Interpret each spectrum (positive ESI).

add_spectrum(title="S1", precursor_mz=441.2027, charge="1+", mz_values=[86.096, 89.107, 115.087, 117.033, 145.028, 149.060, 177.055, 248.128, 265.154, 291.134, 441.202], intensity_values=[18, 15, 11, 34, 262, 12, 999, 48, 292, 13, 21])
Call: C24H28N2O6, seen as [M+H]+. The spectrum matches Diferuloyl putrescine, COc1cc(C=CC(=O)NCCCCNC(=O)C=Cc2ccc(O)c(OC)c2)ccc1O (MSI level 2). Retention 200 s.
Annotated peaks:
- 441.202: C24H29N2O6+ precursor
- 291.134: C15H19N2O4+ from *C(=O)NCCCCNC(=O)C=Cc1ccc(O)c(OC)c1
- 265.154: C14H21N2O3+ from *NCCCCNC(=O)C=Cc1ccc(O)c(OC)c1
- 248.128: C14H18NO3+ from *CCCCNC(=O)C=Cc1ccc(O)c(OC)c1
- 177.055: C10H9O3+ feruloyl acylium
- 149.060: C9H9O2+ from *C=Cc1ccc(O)c(OC)c1
- 145.028: C9H5O2+
- 117.033: C8H5O+
- 115.087: C5H11N2O+

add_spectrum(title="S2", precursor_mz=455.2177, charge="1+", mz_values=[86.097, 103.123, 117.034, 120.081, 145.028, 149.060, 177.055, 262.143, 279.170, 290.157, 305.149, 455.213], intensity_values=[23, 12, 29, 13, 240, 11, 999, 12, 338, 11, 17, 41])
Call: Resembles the [M+H]+ spectrum of Diferuloyl putrescine (COc1cc(C=CC(=O)NCCCCNC(=O)C=Cc2ccc(O)c(OC)c2)ccc1O, m/z 441.2020); the precursor differs by +CH2. (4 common, 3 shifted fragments) Formula C25H30N2O6, [M+H]+. Reads as one more CH2 (methylated form or homolog). The formula is firmer than the structure. Retention 206 s.
Annotated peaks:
- 455.213: C25H31N2O6+ precursor
- 279.170: C15H23N2O3+
- 262.143: C15H20NO3+
- 177.055: C10H9O3+
- 149.060: C9H9O2+
- 145.028: C9H5O2+
- 117.034: C8H5O+

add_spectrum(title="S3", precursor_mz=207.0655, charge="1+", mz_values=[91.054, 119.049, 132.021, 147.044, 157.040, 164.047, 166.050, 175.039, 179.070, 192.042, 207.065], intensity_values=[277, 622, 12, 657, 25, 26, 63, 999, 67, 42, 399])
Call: Composition C11H11O4+; not identified further. Class: Cinnamic acids and derivatives. Retention 206 s.
Annotated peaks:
- 207.065: C11H11O4+ precursor
- 179.070: C10H11O3+ (CO lost)
- 175.039: C10H7O3+ (CH4O lost)
- 147.044: C9H7O2+ (C2H4O2 lost)
- 119.049: C8H7O+ (C3H4O3 lost)
- 91.054: C7H7+

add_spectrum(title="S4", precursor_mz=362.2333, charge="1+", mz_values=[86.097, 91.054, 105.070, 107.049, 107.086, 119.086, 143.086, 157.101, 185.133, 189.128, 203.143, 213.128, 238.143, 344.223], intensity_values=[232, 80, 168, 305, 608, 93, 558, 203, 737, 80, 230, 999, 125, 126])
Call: Composition C21H32NO4+; not identified further. Retention 214 s.
Annotated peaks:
- 344.223: C21H30NO3+ (H2O lost)
- 238.143: C13H20NO3+
- 213.128: C15H17O+
- 203.143: C14H19O+
- 189.128: C13H17O+
- 185.133: C14H17+
- 157.101: C12H13+
- 143.086: C11H11+
- 119.086: C9H11+
- 107.086: C8H11+
- 107.049: C7H7O+
- 105.070: C8H9+
- 91.054: C7H7+
- 86.097: C5H12N+

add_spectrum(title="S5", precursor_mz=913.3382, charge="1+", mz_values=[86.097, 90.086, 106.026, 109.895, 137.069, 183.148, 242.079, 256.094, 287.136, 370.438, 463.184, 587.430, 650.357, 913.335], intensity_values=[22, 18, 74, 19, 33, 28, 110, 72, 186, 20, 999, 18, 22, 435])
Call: Unknown. Retention 214 s.

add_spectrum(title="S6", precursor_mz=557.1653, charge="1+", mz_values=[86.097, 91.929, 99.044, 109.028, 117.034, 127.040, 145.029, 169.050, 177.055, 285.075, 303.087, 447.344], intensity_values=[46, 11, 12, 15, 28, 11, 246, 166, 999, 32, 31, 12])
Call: Composition C28H29O12+; not identified further. Class: Cinnamic acids and derivatives. Retention 216 s.
Annotated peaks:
- 177.055: C10H9O3+
- 169.050: C8H9O4+
- 145.029: C9H5O2+

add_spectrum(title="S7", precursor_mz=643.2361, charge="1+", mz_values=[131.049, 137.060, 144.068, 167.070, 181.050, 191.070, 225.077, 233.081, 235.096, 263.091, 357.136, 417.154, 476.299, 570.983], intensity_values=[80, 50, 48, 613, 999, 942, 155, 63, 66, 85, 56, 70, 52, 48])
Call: Formula C33H38O13, ion [M+H]+. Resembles HDPP-syringaresinol (COc1cc(C(=O)C(CO)Oc2c(OC)cc(C3OCC4C(c5cc(OC)c(O)c(OC)c5)OCC34)cc2OC)cc(OC)c1O) but not peak for peak; possibly an isomer. Retention 223 s.
Annotated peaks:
- 417.154: C22H25O8+
- 263.091: C14H15O5+
- 235.096: C13H15O4+
- 233.081: C13H13O4+
- 225.077: C11H13O5+
- 191.070: C11H11O3+
- 181.050: C9H9O4+
- 167.070: C9H11O3+
- 137.060: C8H9O2+
- 131.049: C9H7O+

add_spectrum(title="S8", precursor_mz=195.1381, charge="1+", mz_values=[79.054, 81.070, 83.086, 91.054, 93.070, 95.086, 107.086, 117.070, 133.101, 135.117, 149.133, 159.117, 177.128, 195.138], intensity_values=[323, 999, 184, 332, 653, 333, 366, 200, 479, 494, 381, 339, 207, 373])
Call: Composition C12H19O2+; not identified further. Retention 229 s.
Annotated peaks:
- 195.138: C12H19O2+ precursor
- 177.128: C12H17O+ (H2O lost)
- 159.117: C12H15+ (2 H2O lost)
- 149.133: C11H17+ (CH2O2 lost)
- 135.117: C10H15+ (C2H4O2 lost)
- 133.101: C10H13+ (C2H6O2 lost)
- 117.070: C9H9+ (C3H10O2 lost)
- 107.086: C8H11+ (C4H8O2 lost)
- 95.086: C7H11+
- 93.070: C7H9+
- 91.054: C7H7+
- 83.086: C6H11+
- 81.070: C6H9+
- 79.054: C6H7+

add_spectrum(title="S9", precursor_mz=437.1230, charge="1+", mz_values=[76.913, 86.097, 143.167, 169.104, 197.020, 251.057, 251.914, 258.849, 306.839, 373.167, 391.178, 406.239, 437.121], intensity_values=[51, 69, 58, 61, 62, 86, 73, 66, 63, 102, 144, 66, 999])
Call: Unassigned. Retention 231 s.

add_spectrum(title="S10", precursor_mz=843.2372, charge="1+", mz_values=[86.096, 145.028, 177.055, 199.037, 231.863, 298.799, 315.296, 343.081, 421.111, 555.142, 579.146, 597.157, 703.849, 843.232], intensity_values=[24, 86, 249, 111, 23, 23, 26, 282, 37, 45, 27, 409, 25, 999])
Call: C38H44NaO20+; most likely C38H44O20 as [M+Na]+. No structure assigned. Class: Carboxylic acids and derivatives. Retention 231 s.
Annotated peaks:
- 843.232: C38H44NaO20+ precursor
- 597.157: C28H30NaO13+
- 579.146: C28H28NaO12+
- 555.142: C17H31O20+
- 199.037: C10H8NaO3+
- 177.055: C10H9O3+
- 145.028: C9H5O2+

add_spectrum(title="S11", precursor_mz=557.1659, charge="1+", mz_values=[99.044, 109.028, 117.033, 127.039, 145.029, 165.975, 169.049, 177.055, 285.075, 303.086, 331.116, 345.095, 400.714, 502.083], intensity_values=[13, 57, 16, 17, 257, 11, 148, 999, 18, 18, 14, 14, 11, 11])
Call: Composition C28H29O12+; not identified further. Class: Cinnamic acids and derivatives. Retention 233 s.
Annotated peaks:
- 177.055: C10H9O3+
- 169.049: C8H9O4+
- 145.029: C9H5O2+
- 109.028: C6H5O2+

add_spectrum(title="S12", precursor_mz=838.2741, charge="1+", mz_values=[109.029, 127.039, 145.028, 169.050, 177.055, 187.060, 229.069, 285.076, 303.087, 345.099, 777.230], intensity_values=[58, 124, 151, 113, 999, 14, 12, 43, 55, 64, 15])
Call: Smiglaside C (Not validated), COc1cc(C=CC(=O)OCC2OC(CO)(OC3OC(COC(C)=O)C(OC(C)=O)C(O)C3OC(C)=O)C(OC(=O)C=Cc3ccc(O)c(OC)c3)C2O)ccc1O or a close isomer (C38H44O20, [M+NH4]+). Retention 235 s.
Chance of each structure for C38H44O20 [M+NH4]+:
- Smiglaside C (Not validated), COc1cc(C=CC(=O)OCC2OC(CO)(OC3OC(COC(C)=O)C(OC(C)=O)C(O)C3OC(C)=O)C(OC(=O)C=Cc3ccc(O)c(OC)c3)C2O)ccc1O, p=35%
- COc1cc(C=CC(=O)OCC2OC(COC(C)=O)(OC3OC(COC(C)=O)C(O)C(O)C3O)C(OC(=O)C=Cc3ccc(O)c(OC)c3)C2OC(C)=O)ccc1O, p=3%
- none of these, p=62%
Annotated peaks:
- 303.087: C16H15O6+
- 285.076: C16H13O5+
- 177.055: C10H9O3+
- 169.050: C8H9O4+
- 145.028: C9H5O2+
- 127.039: C6H7O3+
- 109.029: C6H5O2+

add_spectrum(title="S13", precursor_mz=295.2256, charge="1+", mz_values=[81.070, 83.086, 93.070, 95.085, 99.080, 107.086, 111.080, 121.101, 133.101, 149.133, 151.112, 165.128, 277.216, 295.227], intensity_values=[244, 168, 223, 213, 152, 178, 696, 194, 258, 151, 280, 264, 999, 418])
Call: Composition C18H31O3+; not identified further. Retention 241 s.
Annotated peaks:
- 295.227: C18H31O3+ precursor
- 277.216: C18H29O2+ (H2O lost)
- 165.128: C11H17O+
- 151.112: C10H15O+
- 149.133: C11H17+
- 133.101: C10H13+
- 121.101: C9H13+
- 111.080: C7H11O+
- 107.086: C8H11+
- 99.080: C6H11O+
- 95.085: C7H11+
- 93.070: C7H9+
- 83.086: C6H11+
- 81.070: C6H9+

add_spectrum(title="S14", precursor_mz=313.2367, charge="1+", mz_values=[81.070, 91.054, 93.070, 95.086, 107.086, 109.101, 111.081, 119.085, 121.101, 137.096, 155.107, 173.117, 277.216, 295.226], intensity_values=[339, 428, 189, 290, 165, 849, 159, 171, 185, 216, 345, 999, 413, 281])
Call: Composition C18H33O4+; not identified further. Retention 249 s.
Annotated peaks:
- 295.226: C18H31O3+ (H2O lost)
- 277.216: C18H29O2+ (2 H2O lost)
- 173.117: C9H17O3+
- 155.107: C9H15O2+
- 137.096: C9H13O+
- 121.101: C9H13+
- 119.085: C9H11+
- 111.081: C7H11O+
- 109.101: C8H13+
- 107.086: C8H11+
- 95.086: C7H11+
- 93.070: C7H9+
- 91.054: C7H7+
- 81.070: C6H9+

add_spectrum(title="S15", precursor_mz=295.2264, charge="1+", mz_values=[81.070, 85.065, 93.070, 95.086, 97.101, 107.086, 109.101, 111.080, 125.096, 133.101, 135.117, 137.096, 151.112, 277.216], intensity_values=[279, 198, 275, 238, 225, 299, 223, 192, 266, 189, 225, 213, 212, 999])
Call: Composition C18H31O3+; not identified further. Retention 255 s.
Annotated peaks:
- 277.216: C18H29O2+ (H2O lost)
- 151.112: C10H15O+
- 137.096: C9H13O+
- 135.117: C10H15+
- 133.101: C10H13+
- 125.096: C8H13O+
- 111.080: C7H11O+
- 109.101: C8H13+
- 107.086: C8H11+
- 97.101: C7H13+
- 95.086: C7H11+
- 93.070: C7H9+
- 85.065: C5H9O+
- 81.070: C6H9+

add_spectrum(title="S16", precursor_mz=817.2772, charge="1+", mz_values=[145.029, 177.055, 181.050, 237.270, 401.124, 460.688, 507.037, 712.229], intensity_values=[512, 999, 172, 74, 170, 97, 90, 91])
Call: Unassigned. Retention 259 s.

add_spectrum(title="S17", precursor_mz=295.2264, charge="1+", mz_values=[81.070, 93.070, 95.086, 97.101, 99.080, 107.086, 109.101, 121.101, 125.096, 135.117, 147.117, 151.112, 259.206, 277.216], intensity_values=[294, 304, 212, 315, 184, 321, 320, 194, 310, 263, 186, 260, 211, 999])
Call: Composition C18H31O3+; not identified further. Retention 261 s.
Annotated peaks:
- 277.216: C18H29O2+ (H2O lost)
- 259.206: C18H27O+ (2 H2O lost)
- 151.112: C10H15O+
- 147.117: C11H15+
- 135.117: C10H15+
- 125.096: C8H13O+
- 121.101: C9H13+
- 109.101: C8H13+
- 107.086: C8H11+
- 99.080: C6H11O+
- 97.101: C7H13+
- 95.086: C7H11+
- 93.070: C7H9+
- 81.070: C6H9+

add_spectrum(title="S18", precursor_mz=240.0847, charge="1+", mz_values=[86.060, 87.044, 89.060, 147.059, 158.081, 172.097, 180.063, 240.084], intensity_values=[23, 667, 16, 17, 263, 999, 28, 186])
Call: C9H15NNaO5+; most likely C9H15NO5 as [M+Na]+. No structure assigned. Another ion of the same compound would help confirm this. Retention 265 s.
Annotated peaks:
- 240.084: C9H15NNaO5+ precursor
- 172.097: C8H14NO3+ (CHNaO2 lost)
- 158.081: C7H12NO3+ (C2H3NaO2 lost)
- 87.044: C4H7O2+

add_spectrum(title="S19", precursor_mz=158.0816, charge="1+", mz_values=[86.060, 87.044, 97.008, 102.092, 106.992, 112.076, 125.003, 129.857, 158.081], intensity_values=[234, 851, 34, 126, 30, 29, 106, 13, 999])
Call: Composition C7H12NO3+; not identified further. Retention 271 s.
Annotated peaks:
- 158.081: C7H12NO3+ precursor
- 102.092: C5H12NO+ (C2O2 lost)
- 87.044: C4H7O2+ (C3H5NO lost)
- 86.060: C4H8NO+ (C3H4O2 lost)

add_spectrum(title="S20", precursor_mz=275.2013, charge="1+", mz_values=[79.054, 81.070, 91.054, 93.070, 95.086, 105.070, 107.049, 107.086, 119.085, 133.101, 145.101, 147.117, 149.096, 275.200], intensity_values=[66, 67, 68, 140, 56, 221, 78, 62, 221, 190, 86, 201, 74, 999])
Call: Composition C18H27O2+; not identified further. Retention 274 s.
Annotated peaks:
- 275.200: C18H27O2+ precursor
- 149.096: C10H13O+
- 147.117: C11H15+
- 145.101: C11H13+
- 133.101: C10H13+
- 119.085: C9H11+
- 107.086: C8H11+
- 107.049: C7H7O+
- 105.070: C8H9+
- 95.086: C7H11+
- 93.070: C7H9+
- 91.054: C7H7+
- 81.070: C6H9+
- 79.054: C6H7+

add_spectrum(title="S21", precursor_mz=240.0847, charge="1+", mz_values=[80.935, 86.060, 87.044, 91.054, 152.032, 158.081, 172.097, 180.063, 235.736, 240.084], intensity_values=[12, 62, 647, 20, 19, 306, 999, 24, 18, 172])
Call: C9H15NNaO5+; most likely C9H15NO5 as [M+Na]+. No structure assigned. Class: Carboxylic acids and derivatives. Another ion of the same compound would help confirm this. Retention 274 s.
Annotated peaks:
- 240.084: C9H15NNaO5+ precursor
- 172.097: C8H14NO3+ (CHNaO2 lost)
- 158.081: C7H12NO3+ (C2H3NaO2 lost)
- 87.044: C4H7O2+
- 86.060: C4H8NO+

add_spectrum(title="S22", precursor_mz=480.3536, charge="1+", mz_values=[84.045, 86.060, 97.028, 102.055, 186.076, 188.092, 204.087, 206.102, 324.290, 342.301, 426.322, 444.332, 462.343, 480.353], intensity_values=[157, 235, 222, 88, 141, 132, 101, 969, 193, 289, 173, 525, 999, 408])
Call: C24H50NO8+; most likely C24H49NO8 as [M+H]+. No structure assigned. Retention 283 s.
Annotated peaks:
- 480.353: C24H50NO8+ precursor
- 462.343: C24H48NO7+ (H2O lost)
- 444.332: C24H46NO6+ (2 H2O lost)
- 426.322: C24H44NO5+ (3 H2O lost)
- 342.301: C20H40NO3+
- 206.102: C8H16NO5+
- 204.087: C8H14NO5+
- 188.092: C8H14NO4+
- 186.076: C8H12NO4+
- 102.055: C4H8NO2+
- 97.028: C5H5O2+
- 86.060: C4H8NO+
- 84.045: C4H6NO+

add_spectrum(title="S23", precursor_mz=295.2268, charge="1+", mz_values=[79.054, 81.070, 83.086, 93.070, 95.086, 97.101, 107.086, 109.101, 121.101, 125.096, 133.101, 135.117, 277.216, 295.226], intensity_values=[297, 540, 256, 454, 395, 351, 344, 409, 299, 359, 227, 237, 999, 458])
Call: Composition C18H31O3+; not identified further. Retention 293 s.
Annotated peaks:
- 295.226: C18H31O3+ precursor
- 277.216: C18H29O2+ (H2O lost)
- 135.117: C10H15+
- 133.101: C10H13+
- 125.096: C8H13O+
- 121.101: C9H13+
- 109.101: C8H13+
- 107.086: C8H11+
- 97.101: C7H13+
- 95.086: C7H11+
- 93.070: C7H9+
- 83.086: C6H11+
- 81.070: C6H9+
- 79.054: C6H7+

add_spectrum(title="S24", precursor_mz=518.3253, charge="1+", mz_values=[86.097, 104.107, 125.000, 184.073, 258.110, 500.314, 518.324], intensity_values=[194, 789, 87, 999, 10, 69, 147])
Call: Fragments are those of a lysophosphatidylcholine. Mass fits LPC 18:3, C26H48NO7P, as [M+H]+. Retention 294 s.
Annotated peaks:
- 518.324: C26H49NO7P+ precursor
- 500.314: C26H47NO6P+ (H2O lost)
- 184.073: C5H15NO4P+
- 125.000: C2H6O4P+
- 104.107: C5H14NO+
- 86.097: C5H12N+

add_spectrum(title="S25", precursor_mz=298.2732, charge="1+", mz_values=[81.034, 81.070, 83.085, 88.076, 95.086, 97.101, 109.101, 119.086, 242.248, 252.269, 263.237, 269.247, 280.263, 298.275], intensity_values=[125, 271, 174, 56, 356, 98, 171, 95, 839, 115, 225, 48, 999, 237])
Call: Composition C18H36NO2+; not identified further. Retention 300 s.
Annotated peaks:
- 298.275: C18H36NO2+ precursor
- 280.263: C18H34NO+ (H2O lost)
- 269.247: C17H33O2+ (CH3N lost)
- 263.237: C18H31O+ (H2O + NH3 lost)
- 252.269: C17H34N+ (CH2O2 lost)
- 242.248: C15H32NO+ (C3H4O lost)
- 119.086: C9H11+
- 109.101: C8H13+
- 97.101: C7H13+
- 95.086: C7H11+
- 88.076: C4H10NO+
- 83.085: C6H11+
- 81.070: C6H9+
- 81.034: C5H5O+

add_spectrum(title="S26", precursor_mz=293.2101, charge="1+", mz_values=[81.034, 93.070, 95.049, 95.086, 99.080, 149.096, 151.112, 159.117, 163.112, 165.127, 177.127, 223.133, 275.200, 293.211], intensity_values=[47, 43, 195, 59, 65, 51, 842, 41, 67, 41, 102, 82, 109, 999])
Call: Composition C18H29O3+; not identified further. Retention 305 s.
Annotated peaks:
- 293.211: C18H29O3+ precursor
- 275.200: C18H27O2+ (H2O lost)
- 223.133: C13H19O3+ (C5H10 lost)
- 177.127: C12H17O+
- 165.127: C11H17O+
- 163.112: C11H15O+
- 159.117: C12H15+
- 151.112: C10H15O+
- 149.096: C10H13O+
- 99.080: C6H11O+
- 95.086: C7H11+
- 95.049: C6H7O+
- 93.070: C7H9+
- 81.034: C5H5O+

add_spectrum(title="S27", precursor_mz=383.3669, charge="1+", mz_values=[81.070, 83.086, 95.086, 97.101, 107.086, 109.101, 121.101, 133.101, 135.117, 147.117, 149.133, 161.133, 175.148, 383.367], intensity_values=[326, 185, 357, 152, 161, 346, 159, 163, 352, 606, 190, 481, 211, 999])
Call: Composition C28H47+; not identified further. Class: Steroids and steroid derivatives. Retention 306 s.
Chance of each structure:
- Campesterol, CC(C)C(C)CCC(C)C1CCC2C3CC=C4CC(O)CCC4(C)C3CCC12C as [M+H-H2O]+, p=26%
- 6alpha-hydroxycampestanol, CC(C)C(C)CCC(C)C1CCC2C3CC(O)C4CC(O)CCC4(C)C3CCC12C as [M+H-2H2O]+, p=4%
- none of these, p=70%
Annotated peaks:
- 383.367: C28H47+ precursor
- 175.148: C13H19+
- 161.133: C12H17+
- 149.133: C11H17+
- 147.117: C11H15+
- 135.117: C10H15+
- 133.101: C10H13+
- 121.101: C9H13+
- 109.101: C8H13+
- 107.086: C8H11+
- 97.101: C7H13+
- 95.086: C7H11+
- 83.086: C6H11+
- 81.070: C6H9+

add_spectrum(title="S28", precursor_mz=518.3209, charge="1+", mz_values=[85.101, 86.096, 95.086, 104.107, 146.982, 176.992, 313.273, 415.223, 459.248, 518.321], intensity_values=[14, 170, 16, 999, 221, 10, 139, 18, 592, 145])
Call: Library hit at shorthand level: LPC 16:0 | C24H50NO7P | [M+Na]+. Retention 308 s.
Annotated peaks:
- 518.321: C24H50NNaO7P+ precursor
- 459.248: C21H41NaO7P+ (C3H9N lost)
- 415.223: C19H37NaO6P+
- 313.273: C19H37O3+
- 176.992: C3H7NaO5P+
- 146.982: C2H5NaO4P+
- 104.107: C5H14NO+
- 95.086: C7H11+
- 86.096: C5H12N+
- 85.101: C6H13+

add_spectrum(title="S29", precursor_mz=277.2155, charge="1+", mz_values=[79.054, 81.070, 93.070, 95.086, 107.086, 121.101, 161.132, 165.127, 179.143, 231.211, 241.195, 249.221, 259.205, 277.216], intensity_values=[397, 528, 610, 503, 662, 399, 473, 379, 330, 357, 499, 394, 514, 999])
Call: Composition C18H29O2+; not identified further. Retention 310 s.
Annotated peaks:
- 277.216: C18H29O2+ precursor
- 259.205: C18H27O+ (H2O lost)
- 249.221: C17H29O+ (CO lost)
- 241.195: C18H25+ (2 H2O lost)
- 231.211: C17H27+ (CH2O2 lost)
- 179.143: C12H19O+ (C6H10O lost)
- 165.127: C11H17O+
- 161.132: C12H17+
- 121.101: C9H13+
- 107.086: C8H11+
- 95.086: C7H11+
- 93.070: C7H9+
- 81.070: C6H9+
- 79.054: C6H7+

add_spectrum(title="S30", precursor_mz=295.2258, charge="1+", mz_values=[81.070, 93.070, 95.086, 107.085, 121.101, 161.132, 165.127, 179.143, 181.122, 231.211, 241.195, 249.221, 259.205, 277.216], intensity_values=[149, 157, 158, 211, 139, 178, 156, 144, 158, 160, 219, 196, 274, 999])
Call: Composition C18H31O3+; not identified further. Retention 311 s.
Annotated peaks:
- 277.216: C18H29O2+ (H2O lost)
- 259.205: C18H27O+ (2 H2O lost)
- 249.221: C17H29O+ (CH2O2 lost)
- 241.195: C18H25+ (3 H2O lost)
- 231.211: C17H27+ (CH2O2 + H2O lost)
- 181.122: C11H17O2+
- 179.143: C12H19O+
- 165.127: C11H17O+
- 161.132: C12H17+
- 121.101: C9H13+
- 107.085: C8H11+
- 95.086: C7H11+
- 93.070: C7H9+
- 81.070: C6H9+

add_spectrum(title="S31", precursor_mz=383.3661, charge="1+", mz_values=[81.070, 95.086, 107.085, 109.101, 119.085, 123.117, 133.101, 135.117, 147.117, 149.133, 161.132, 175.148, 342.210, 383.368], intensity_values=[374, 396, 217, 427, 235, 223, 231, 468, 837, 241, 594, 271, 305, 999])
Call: Composition C28H47+; not identified further. Class: Steroids and steroid derivatives. Retention 312 s.
Chance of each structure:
- Campesterol, CC(C)C(C)CCC(C)C1CCC2C3CC=C4CC(O)CCC4(C)C3CCC12C as [M+H-H2O]+, p=26%
- 6alpha-hydroxycampestanol, CC(C)C(C)CCC(C)C1CCC2C3CC(O)C4CC(O)CCC4(C)C3CCC12C as [M+H-2H2O]+, p=4%
- none of these, p=70%
Annotated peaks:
- 383.368: C28H47+ precursor
- 175.148: C13H19+
- 161.132: C12H17+
- 149.133: C11H17+
- 147.117: C11H15+
- 135.117: C10H15+
- 133.101: C10H13+
- 123.117: C9H15+
- 119.085: C9H11+
- 109.101: C8H13+
- 107.085: C8H11+
- 95.086: C7H11+
- 81.070: C6H9+

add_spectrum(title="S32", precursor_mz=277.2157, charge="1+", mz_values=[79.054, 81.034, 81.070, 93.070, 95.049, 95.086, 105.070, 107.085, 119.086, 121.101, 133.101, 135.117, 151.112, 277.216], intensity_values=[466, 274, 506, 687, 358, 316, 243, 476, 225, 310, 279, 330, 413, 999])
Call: Composition C18H29O2+; not identified further. Retention 316 s.
Annotated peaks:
- 277.216: C18H29O2+ precursor
- 151.112: C10H15O+
- 135.117: C10H15+
- 133.101: C10H13+
- 121.101: C9H13+
- 119.086: C9H11+
- 107.085: C8H11+
- 105.070: C8H9+
- 95.086: C7H11+
- 95.049: C6H7O+
- 93.070: C7H9+
- 81.070: C6H9+
- 81.034: C5H5O+
- 79.054: C6H7+

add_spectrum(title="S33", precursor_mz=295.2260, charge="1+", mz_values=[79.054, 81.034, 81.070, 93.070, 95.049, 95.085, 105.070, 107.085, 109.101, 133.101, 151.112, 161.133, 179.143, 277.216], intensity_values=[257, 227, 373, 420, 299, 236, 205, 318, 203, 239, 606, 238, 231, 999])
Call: Composition C18H31O3+; not identified further. Class: Fatty Acyls. Retention 316 s.
Annotated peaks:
- 277.216: C18H29O2+ (H2O lost)
- 179.143: C12H19O+
- 161.133: C12H17+
- 151.112: C10H15O+
- 133.101: C10H13+
- 109.101: C8H13+
- 107.085: C8H11+
- 105.070: C8H9+
- 95.085: C7H11+
- 95.049: C6H7O+
- 93.070: C7H9+
- 81.070: C6H9+
- 81.034: C5H5O+
- 79.054: C6H7+

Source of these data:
Organism: Zea mays
MS platform: Q-Exactive
Preparation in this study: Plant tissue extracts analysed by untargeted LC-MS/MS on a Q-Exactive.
Sample metadata: material: seed; time: time point T1; treatment: uninoculated control
Title: Corn Time Laps II
Repository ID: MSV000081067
